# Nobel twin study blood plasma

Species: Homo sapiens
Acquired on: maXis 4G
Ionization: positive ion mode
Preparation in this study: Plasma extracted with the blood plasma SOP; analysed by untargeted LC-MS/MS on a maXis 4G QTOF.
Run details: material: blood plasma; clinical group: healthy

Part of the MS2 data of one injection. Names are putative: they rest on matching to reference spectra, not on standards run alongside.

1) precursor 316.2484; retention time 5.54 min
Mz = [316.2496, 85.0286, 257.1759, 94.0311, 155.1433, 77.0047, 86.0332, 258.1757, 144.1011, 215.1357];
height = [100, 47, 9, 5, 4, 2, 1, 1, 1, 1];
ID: CAR 10:0, C17H33NO4, [M+H]+; acylcarnitine by its class-specific fragments.
Annotated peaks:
m/z 85.0286 C4H5O2+
m/z 155.1433 C10H19O+
m/z 316.2496 C17H34NO4+ precursor

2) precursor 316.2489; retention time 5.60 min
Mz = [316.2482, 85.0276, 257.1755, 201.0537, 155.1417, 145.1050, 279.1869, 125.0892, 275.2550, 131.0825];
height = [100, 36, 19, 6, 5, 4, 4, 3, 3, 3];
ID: The ion is C17H34NO4+.
Annotated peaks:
m/z 85.0276 C4H5O2+
m/z 257.1755 C14H25O4+ (loss of C3H9N)
m/z 316.2482 C17H34NO4+ precursor

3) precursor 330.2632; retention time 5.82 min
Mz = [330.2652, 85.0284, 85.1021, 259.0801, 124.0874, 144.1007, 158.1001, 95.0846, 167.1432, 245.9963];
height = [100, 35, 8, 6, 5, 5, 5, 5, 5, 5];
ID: Fragments are those of a acylcarnitine. Mass fits CAR 11:0, C18H35NO4, as [M+H]+. Branching and the place of the chain on the backbone are not determined.
Annotated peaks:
m/z 85.0284 C4H5O2+
m/z 85.1021 C6H13+
m/z 95.0846 C7H11+
m/z 167.1432 C11H19O+
m/z 330.2652 C18H36NO4+ precursor

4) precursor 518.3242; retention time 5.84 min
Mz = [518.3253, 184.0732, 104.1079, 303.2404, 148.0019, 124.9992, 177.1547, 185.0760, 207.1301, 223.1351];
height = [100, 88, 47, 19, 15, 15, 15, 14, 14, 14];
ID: Fragments are those of a lysophosphatidylcholine. Mass fits LPC 18:3, C26H48NO7P, as [M+H]+.
Annotated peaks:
m/z 104.1079 C5H14NO+
m/z 124.9992 C2H6O4P+
m/z 223.1351 C16H17N+•
m/z 518.3253 C26H49NO7P+ precursor

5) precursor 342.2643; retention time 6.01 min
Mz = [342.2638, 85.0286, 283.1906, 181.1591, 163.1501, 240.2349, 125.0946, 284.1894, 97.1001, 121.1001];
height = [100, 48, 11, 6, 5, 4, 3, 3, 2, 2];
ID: acylcarnitine; CAR 12:1; C19H35NO4; [M+H]+.
Annotated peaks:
m/z 85.0286 C4H5O2+
m/z 181.1591 C12H21O+
m/z 283.1906 C16H27O4+ (loss of C3H9N)
m/z 342.2638 C19H36NO4+ precursor

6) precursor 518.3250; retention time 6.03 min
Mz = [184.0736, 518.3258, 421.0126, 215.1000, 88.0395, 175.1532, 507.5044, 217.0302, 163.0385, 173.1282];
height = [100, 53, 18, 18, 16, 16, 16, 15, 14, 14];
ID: Level 3: LPC 18:3 | C26H48NO7P | [M+H]+.
Annotated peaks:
m/z 88.0395 C3H6NO2+
m/z 163.0385 C9H7O3+
m/z 518.3258 C26H49NO7P+ precursor

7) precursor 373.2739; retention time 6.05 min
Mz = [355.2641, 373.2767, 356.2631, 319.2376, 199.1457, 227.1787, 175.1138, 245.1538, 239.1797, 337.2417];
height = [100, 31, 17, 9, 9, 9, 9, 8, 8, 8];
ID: The ion is C24H37O3+. Likely class: Steroids and steroid derivatives.
Annotated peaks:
m/z 227.1787 C17H23+
m/z 239.1797 C18H23+
m/z 245.1538 C16H21O2+
m/z 355.2641 C24H35O2+ (loss of H2O)
m/z 373.2767 C24H37O3+ precursor

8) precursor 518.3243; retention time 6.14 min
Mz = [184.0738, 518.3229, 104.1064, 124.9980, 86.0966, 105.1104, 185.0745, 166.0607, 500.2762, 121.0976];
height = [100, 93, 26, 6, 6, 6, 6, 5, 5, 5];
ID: [M+H]+ of LPC 18:3, C26H48NO7P (rule-based lipid annotation).
Annotated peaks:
m/z 86.0966 C5H12N+
m/z 104.1064 C5H14NO+
m/z 518.3229 C26H49NO7P+ precursor

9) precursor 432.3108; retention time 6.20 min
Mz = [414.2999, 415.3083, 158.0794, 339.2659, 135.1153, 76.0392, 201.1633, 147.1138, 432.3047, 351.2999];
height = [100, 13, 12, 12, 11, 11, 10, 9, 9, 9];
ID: The ion is C26H42NO4+.
Annotated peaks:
m/z 76.0392 C2H6NO2+
m/z 201.1633 C15H21+
m/z 414.2999 C26H40NO3+ (loss of H2O)
m/z 415.3083 C26H41NO3+•

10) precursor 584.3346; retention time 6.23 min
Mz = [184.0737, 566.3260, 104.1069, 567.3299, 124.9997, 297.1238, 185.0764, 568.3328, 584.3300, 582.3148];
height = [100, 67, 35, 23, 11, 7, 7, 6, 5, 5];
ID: Ion C30H51NO8P+, likely [M+H]+ of C30H50NO8P; structure open.
Annotated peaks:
m/z 104.1069 C5H14NO+
m/z 124.9997 C2H6O4P+
m/z 584.3300 C30H51NO8P+ precursor

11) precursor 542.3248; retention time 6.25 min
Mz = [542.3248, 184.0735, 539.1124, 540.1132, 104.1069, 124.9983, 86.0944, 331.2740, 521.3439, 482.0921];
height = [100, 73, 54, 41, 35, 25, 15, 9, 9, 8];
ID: lysophosphatidylcholine; LPC 20:5; C28H48NO7P; [M+H]+. The chain is known only by its carbons and double bonds.
Annotated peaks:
m/z 104.1069 C5H14NO+
m/z 542.3248 C28H49NO7P+ precursor

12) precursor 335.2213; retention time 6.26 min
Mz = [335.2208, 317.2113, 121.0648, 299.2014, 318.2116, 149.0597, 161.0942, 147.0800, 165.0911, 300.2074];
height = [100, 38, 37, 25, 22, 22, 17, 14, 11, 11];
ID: The ion is C20H31O4+.
Annotated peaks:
m/z 121.0648 C8H9O+
m/z 147.0800 C10H11O+
m/z 149.0597 C9H9O2+
m/z 165.0911 C10H13O2+
m/z 299.2014 C20H27O2+ (loss of 2 H2O)
m/z 317.2113 C20H29O3+ (loss of H2O)
m/z 335.2208 C20H31O4+ precursor

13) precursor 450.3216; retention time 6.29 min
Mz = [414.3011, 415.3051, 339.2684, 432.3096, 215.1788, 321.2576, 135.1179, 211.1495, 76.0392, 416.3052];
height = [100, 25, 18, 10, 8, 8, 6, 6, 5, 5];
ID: [M+H]+ of C26H43NO5: Glycoursodeoxycholic acid, CC(CCC(=O)NCC(=O)O)C1CCC2C3C(O)CC4CC(O)CCC4(C)C3CCC12C, or an isomer much like it. Likely class: Steroids and steroid derivatives.
Annotated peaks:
m/z 76.0392 C2H6NO2+
m/z 215.1788 C16H23+
m/z 321.2576 C24H33+
m/z 339.2684 C24H35O+
m/z 414.3011 C26H40NO3+ (loss of 2 H2O)
m/z 432.3096 C26H42NO4+ (loss of H2O)

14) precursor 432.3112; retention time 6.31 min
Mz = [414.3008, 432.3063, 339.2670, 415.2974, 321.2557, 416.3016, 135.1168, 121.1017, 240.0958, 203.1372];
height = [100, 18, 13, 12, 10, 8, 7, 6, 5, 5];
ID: The ion is C26H42NO4+.
Annotated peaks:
m/z 121.1017 C9H13+
m/z 135.1168 C10H15+
m/z 414.3008 C26H40NO3+ (loss of H2O)
m/z 432.3063 C26H42NO4+ precursor

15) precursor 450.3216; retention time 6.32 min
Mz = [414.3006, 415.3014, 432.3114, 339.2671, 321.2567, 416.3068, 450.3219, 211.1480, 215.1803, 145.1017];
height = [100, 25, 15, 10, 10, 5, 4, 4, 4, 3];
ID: Putatively Glycoursodeoxycholic acid (C26H43NO5, [M+H]+): CC(CCC(=O)NCC(=O)O)C1CCC2C3C(O)CC4CC(O)CCC4(C)C3CCC12C Ambiguous: Glycohyodeoxycholic acid (CC(CCC(=O)NCC(=O)O)C1CCC2C3CC(O)C4CC(O)CCC4(C)C3CCC12C) fits too.
Annotated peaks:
m/z 211.1480 C16H19+
m/z 215.1803 C16H23+
m/z 321.2567 C24H33+
m/z 339.2671 C24H35O+
m/z 414.3006 C26H40NO3+ (loss of 2 H2O)
m/z 432.3114 C26H42NO4+ (loss of H2O)
m/z 450.3219 C26H44NO5+ precursor

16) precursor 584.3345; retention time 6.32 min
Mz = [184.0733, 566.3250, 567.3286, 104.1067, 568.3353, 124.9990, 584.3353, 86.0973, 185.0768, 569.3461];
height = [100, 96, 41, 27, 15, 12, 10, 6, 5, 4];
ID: Ion C30H51NO8P+, likely [M+H]+ of C30H50NO8P; structure open.
Annotated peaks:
m/z 86.0973 C5H12N+
m/z 104.1067 C5H14NO+
m/z 124.9990 C2H6O4P+
m/z 566.3250 C30H49NO7P+ (loss of H2O)
m/z 584.3353 C30H51NO8P+ precursor

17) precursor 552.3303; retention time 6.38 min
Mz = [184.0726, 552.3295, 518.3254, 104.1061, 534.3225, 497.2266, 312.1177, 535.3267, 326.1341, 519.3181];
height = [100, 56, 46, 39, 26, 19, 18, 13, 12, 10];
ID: The ion is C26H51NO9P+.
Annotated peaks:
m/z 104.1061 C5H14NO+
m/z 552.3295 C26H51NO9P+ precursor

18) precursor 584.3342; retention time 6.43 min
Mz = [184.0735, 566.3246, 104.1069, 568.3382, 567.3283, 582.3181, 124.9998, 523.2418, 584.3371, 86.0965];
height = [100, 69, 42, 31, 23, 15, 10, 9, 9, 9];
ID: Ion C30H51NO8P+, likely [M+H]+ of C30H50NO8P; structure open.
Annotated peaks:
m/z 86.0965 C5H12N+
m/z 104.1069 C5H14NO+
m/z 124.9998 C2H6O4P+
m/z 566.3246 C30H49NO7P+ (loss of H2O)
m/z 584.3371 C30H51NO8P+ precursor

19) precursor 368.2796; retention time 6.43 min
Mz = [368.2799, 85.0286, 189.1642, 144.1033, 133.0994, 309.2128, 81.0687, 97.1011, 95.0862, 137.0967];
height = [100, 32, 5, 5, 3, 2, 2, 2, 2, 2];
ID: The ion is C21H38NO4+.
Annotated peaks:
m/z 85.0286 C4H5O2+
m/z 95.0862 C7H11+
m/z 97.1011 C7H13+
m/z 137.0967 C9H13O+
m/z 189.1642 C14H21+
m/z 368.2799 C21H38NO4+ precursor

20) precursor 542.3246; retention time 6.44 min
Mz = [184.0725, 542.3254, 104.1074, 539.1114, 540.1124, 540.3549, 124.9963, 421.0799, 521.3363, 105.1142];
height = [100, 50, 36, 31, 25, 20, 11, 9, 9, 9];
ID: [M+H]+ of LPC 20:5, C28H48NO7P (rule-based lipid annotation). Double-bond position and branching are not determined.
Annotated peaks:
m/z 104.1074 C5H14NO+
m/z 542.3254 C28H49NO7P+ precursor

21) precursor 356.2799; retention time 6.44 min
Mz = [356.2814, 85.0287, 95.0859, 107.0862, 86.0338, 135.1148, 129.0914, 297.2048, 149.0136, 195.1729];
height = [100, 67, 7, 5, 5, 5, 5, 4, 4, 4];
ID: The ion is C20H38NO4+. Likely class: Fatty Acyls.
Annotated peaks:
m/z 85.0287 C4H5O2+
m/z 95.0859 C7H11+
m/z 107.0862 C8H11+
m/z 129.0914 C7H13O2+
m/z 356.2814 C20H38NO4+ precursor

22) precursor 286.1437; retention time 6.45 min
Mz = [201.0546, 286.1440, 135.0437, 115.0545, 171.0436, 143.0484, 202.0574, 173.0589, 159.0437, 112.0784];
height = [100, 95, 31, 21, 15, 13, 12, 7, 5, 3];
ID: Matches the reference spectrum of Piperine. Formula C17H19NO3, ion [M+H]+, structure O=C(C=CC=Cc1ccc2c(c1)OCO2)N1CCCCC1.
Annotated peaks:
m/z 115.0545 C9H7+
m/z 135.0437 C8H7O2+
m/z 143.0484 C10H7O+
m/z 159.0437 C10H7O2+
m/z 171.0436 C11H7O2+
m/z 173.0589 C11H9O2+ (*C=CC=Cc1ccc2c(c1)OCO2)
m/z 201.0546 C12H9O3+ (*C(=O)C=CC=Cc1ccc2c(c1)OCO2)
m/z 286.1440 C17H20NO3+ precursor

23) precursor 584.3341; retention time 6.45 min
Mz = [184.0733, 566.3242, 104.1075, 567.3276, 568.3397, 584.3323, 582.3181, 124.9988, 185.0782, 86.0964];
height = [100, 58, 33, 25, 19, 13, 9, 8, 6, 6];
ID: Ion C30H51NO8P+, likely [M+H]+ of C30H50NO8P; structure open.
Annotated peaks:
m/z 86.0964 C5H12N+
m/z 104.1075 C5H14NO+
m/z 124.9988 C2H6O4P+
m/z 566.3242 C30H49NO7P+ (loss of H2O)
m/z 584.3323 C30H51NO8P+ precursor

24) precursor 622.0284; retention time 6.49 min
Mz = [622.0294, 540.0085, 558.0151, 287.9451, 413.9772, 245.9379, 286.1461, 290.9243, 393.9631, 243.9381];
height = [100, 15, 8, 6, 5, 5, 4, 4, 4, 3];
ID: No confident match or formula.

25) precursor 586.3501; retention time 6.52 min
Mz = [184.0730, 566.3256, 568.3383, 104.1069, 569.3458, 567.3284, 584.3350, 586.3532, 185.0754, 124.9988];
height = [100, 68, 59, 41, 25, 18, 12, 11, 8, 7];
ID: Ion C30H53NO8P+, likely [M+H]+ of C30H52NO8P; structure open.
Annotated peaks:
m/z 104.1069 C5H14NO+
m/z 568.3383 C30H51NO7P+ (loss of H2O)
m/z 569.3458 C30H52NO7P+•
m/z 586.3532 C30H53NO8P+ precursor

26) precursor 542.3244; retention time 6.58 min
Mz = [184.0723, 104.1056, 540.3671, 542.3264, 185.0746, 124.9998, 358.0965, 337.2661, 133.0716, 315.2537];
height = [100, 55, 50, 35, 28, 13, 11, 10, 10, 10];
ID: Fragments are those of a lysophosphatidylcholine. Mass fits LPC 20:5, C28H48NO7P, as [M+H]+.
Annotated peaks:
m/z 124.9998 C2H6O4P+
m/z 315.2537 C18H35O4+
m/z 542.3264 C28H49NO7P+ precursor

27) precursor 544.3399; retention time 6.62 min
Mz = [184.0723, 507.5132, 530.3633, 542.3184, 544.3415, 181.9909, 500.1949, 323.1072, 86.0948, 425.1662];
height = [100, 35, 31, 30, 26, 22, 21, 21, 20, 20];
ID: Lipid: LPC 20:4 (C28H50NO7P, [M+H]+).

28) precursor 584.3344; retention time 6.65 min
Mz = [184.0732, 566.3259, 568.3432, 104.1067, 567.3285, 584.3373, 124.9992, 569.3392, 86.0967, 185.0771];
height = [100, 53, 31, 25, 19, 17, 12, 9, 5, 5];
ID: Ion C30H51NO8P+, likely [M+H]+ of C30H50NO8P; structure open.
Annotated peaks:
m/z 86.0967 C5H12N+
m/z 104.1067 C5H14NO+
m/z 124.9992 C2H6O4P+
m/z 584.3373 C30H51NO8P+ precursor

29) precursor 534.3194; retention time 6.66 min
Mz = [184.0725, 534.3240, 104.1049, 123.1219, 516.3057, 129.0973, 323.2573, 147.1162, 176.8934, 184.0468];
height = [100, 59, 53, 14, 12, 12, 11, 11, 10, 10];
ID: Unknown.

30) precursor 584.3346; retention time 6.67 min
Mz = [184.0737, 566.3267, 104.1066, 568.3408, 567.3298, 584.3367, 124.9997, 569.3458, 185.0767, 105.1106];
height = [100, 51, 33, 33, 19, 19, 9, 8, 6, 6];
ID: Ion C30H51NO8P+, likely [M+H]+ of C30H50NO8P; structure open. Likely class: Glycerophospholipids.
Annotated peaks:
m/z 104.1066 C5H14NO+
m/z 124.9997 C2H6O4P+
m/z 584.3367 C30H51NO8P+ precursor

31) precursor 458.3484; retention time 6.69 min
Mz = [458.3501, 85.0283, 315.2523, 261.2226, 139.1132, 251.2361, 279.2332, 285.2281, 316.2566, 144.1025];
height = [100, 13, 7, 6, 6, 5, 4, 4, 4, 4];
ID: CAR 18:1;O2, C25H47NO6, [M+H]+; acylcarnitine by its class-specific fragments.
Annotated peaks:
m/z 85.0283 C4H5O2+
m/z 144.1025 C7H14NO2+
m/z 251.2361 C17H31O+
m/z 315.2523 C18H35O4+
m/z 458.3501 C25H48NO6+ precursor

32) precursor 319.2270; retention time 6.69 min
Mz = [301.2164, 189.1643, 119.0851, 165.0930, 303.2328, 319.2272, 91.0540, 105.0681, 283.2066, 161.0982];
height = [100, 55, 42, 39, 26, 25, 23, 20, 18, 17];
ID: The ion is C20H31O3+.
Annotated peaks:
m/z 91.0540 C7H7+
m/z 119.0851 C9H11+
m/z 189.1643 C14H21+
m/z 301.2164 C20H29O2+ (loss of H2O)
m/z 319.2272 C20H31O3+ precursor

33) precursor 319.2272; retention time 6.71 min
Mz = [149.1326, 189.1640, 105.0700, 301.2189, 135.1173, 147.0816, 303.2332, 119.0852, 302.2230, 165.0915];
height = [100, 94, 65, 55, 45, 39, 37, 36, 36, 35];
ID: The ion is C20H31O3+.
Annotated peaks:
m/z 105.0700 C8H9+
m/z 119.0852 C9H11+
m/z 135.1173 C10H15+
m/z 149.1326 C11H17+
m/z 165.0915 C10H13O2+
m/z 189.1640 C14H21+
m/z 302.2230 C20H30O2+•

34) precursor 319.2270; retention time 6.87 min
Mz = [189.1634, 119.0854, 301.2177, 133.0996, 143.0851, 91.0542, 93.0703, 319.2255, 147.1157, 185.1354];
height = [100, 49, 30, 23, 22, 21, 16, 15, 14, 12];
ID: The ion is C20H31O3+.
Annotated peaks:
m/z 91.0542 C7H7+
m/z 93.0703 C7H9+
m/z 119.0854 C9H11+
m/z 143.0851 C11H11+
m/z 189.1634 C14H21+
m/z 319.2255 C20H31O3+ precursor

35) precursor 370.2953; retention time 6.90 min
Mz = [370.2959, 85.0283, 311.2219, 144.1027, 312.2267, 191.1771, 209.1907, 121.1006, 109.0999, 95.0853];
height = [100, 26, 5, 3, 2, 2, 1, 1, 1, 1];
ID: CAR 14:1, C21H39NO4, [M+H]+; acylcarnitine by its class-specific fragments.
Annotated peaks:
m/z 85.0283 C4H5O2+
m/z 121.1006 C9H13+
m/z 144.1027 C7H14NO2+
m/z 209.1907 C14H25O+
m/z 311.2219 C18H31O4+ (loss of C3H9N)
m/z 370.2959 C21H40NO4+ precursor

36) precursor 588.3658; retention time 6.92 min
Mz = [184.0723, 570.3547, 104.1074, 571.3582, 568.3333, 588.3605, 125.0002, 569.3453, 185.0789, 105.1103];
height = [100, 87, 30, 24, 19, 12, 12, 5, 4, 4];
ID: Ion C30H55NO8P+, likely [M+H]+ of C30H54NO8P; structure open. Likely class: Glycerophospholipids.
Annotated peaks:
m/z 104.1074 C5H14NO+
m/z 125.0002 C2H6O4P+
m/z 570.3547 C30H53NO7P+ (loss of H2O)

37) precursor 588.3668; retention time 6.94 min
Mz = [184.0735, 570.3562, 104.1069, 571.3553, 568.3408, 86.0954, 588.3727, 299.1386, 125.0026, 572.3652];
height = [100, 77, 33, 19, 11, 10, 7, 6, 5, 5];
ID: Ion C30H55NO8P+, likely [M+H]+ of C30H54NO8P; structure open.
Annotated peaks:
m/z 104.1069 C5H14NO+
m/z 570.3562 C30H53NO7P+ (loss of H2O)
m/z 588.3727 C30H55NO8P+ precursor

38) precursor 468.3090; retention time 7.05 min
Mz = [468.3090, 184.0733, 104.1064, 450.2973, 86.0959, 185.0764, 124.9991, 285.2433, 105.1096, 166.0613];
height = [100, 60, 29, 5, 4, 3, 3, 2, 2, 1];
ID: LPC 14:0, C22H46NO7P, [M+H]+; lysophosphatidylcholine by its class-specific fragments.
Annotated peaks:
m/z 86.0959 C5H12N+
m/z 104.1064 C5H14NO+
m/z 124.9991 C2H6O4P+
m/z 450.2973 C22H45NO6P+ (loss of H2O)
m/z 468.3090 C22H47NO7P+ precursor
